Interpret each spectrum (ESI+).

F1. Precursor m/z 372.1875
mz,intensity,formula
85.0286,100,C4H5O2+
89.1075,18,
97.0286,62,C5H5O2+
115.0392,37,C5H7O3+
127.0391,43,C6H7O3+
133.0496,37,C5H9O4+
145.0497,79,C6H9O4+
163.0603,23,C6H11O5+
241.0706,9,C11H13O6+
259.0817,11,C11H15O7+
Call: Likely formula C14H26O10 ([M+NH4]+, ion C14H30NO10+). Likely class: Organooxygen compounds. Retention 33 s.
Possible structures for C14H26O10 [M+NH4]+ (probability): 0.17 CCCOC1OC(COC2OCC(O)C(O)C2O)C(O)C(O)C1O | 0.04 CC(C)OC1OC(COC2OCC(O)C(O)C2O)C(O)C(O)C1O | 0.03 CC(C)OC1OC(COC2OCC(O)(CO)C2O)C(O)C(O)C1O | 0.76 something else

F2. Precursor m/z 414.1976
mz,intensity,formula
85.0285,37,C4H5O2+
85.0649,35,C5H9O+
97.0286,39,C5H5O2+
103.0754,100,C5H11O2+
115.0393,13,C5H7O3+
127.0389,29,C6H7O3+
133.0497,21,C5H9O4+
145.0500,28,C6H9O4+
223.0622,4,
295.1047,4,
Call: Likely formula C16H28O11 ([M+NH4]+, ion C16H32NO11+). Retention 36 s.
Possible structures for C16H28O11 [M+NH4]+ (probability): 0.13 CC(=O)CC(C)OC1OC(COC2OCC(O)C(O)C2O)C(O)C(O)C1O (in silico) | 0.05 CCC(C)C(=O)OC1OC(COC2OCC(O)C(O)C2O)C(O)C(O)C1O | 0.82 something else

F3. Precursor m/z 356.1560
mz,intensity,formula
81.0338,25,C5H5O+
85.0286,86,C4H5O2+
97.0288,24,C5H5O2+
105.0184,14,C3H5O4+
109.0285,63,C6H5O2+
127.0391,100,C6H7O3+
145.0499,25,C6H9O4+
187.0602,51,C8H11O5+
205.0711,55,C8H13O6+
303.1072,13,C13H19O8+ (loss of 2 H2O + NH3)
Call: Likely formula C13H22O10 ([M+NH4]+, ion C13H26NO10+). Retention 57 s.

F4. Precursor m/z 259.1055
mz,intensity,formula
108.0497,3,
130.0631,3,
152.0319,48,C5H7NNaO3+
214.0839,32,C11H13NNaO2+ (loss of CH3NO)
241.0950,100,C12H14N2NaO2+ (loss of H2O)
242.0791,6,C12H13NNaO3+ (loss of NH3)
259.1057,91,precursor
Call: Likely formula C12H16N2O3 ([M+Na]+, ion C12H16N2NaO3+). Likely class: Carboxylic acids and derivatives. Retention 71 s.
Possible structures for C12H16N2O3 [M+Na]+ (probability): 0.13 2-amino-5-(benzylamino)-5-oxopentanoic acid, NC(CCC(=O)NCc1ccccc1)C(=O)O (in silico) | 0.12 2-amino-5-(4-methylanilino)-5-oxopentanoic acid, Cc1ccc(NC(=O)CCC(N)C(=O)O)cc1 | 0.75 something else

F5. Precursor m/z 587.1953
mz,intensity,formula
107.0492,51,C7H7O+
157.0475,7,C5H10NaO4+
203.0527,47,C6H12NaO6+
319.1001,100,C11H20NaO9+
587.1950,35,precursor
Call: Likely formula C24H36O15 ([M+Na]+, ion C24H36NaO15+). Likely class: Fatty Acyls. Retention 86 s.
Possible structures for C24H36O15 [M+Na]+ (probability): 0.45 CC(C)(OC1OC(CO)C(O)C(O)C1O)C(O)C(=O)OCc1ccc(OC2OC(CO)C(O)C(O)C2O)cc1 | 0.03 CC(C)(O)C(OC1OC(CO)C(O)C(O)C1O)C(=O)OCc1ccc(OC2OC(CO)C(O)C(O)C2O)cc1 (in silico) | 0.52 something else

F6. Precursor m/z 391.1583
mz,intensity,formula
107.0493,11,C7H7O+
108.0530,8,
149.0236,11,C8H5O3+
169.8128,1,
259.1772,1,
309.0047,1,
320.8383,1,
323.0991,4,
391.1579,100,precursor
Call: Likely formula C15H28O10 ([M+Na]+, ion C15H28NaO10+). This ion alone may not settle the call. Retention 86 s.

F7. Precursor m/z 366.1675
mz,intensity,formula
84.0445,18,C4H6NO+
91.0543,100,C7H7+
108.0809,57,C7H10N+
130.0498,11,C5H8NO3+
174.0913,6,C11H12NO+
191.1179,15,C11H15N2O+
220.0973,41,C12H14NO3+
237.1237,44,C12H17N2O3+
241.0822,5,C10H13N2O5+
Call: Likely formula C17H23N3O6 ([M+H]+, ion C17H24N3O6+). Retention 93 s.
Possible structures for C17H23N3O6 [M+H]+ (probability): 0.23 NC(CCC(=O)NC(CCC(=O)NCc1ccccc1)C(=O)O)C(=O)O (in silico) | 0.77 something else

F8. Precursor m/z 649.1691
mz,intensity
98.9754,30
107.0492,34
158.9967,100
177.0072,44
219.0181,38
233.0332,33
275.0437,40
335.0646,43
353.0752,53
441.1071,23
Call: Unknown. Retention 95 s.

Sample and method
Organism or sample type: Cucumis melo
Acquired on: Q Exactive
Treatment: Bacillus FZB42
Material: root
Data set: bacterized plants
Repository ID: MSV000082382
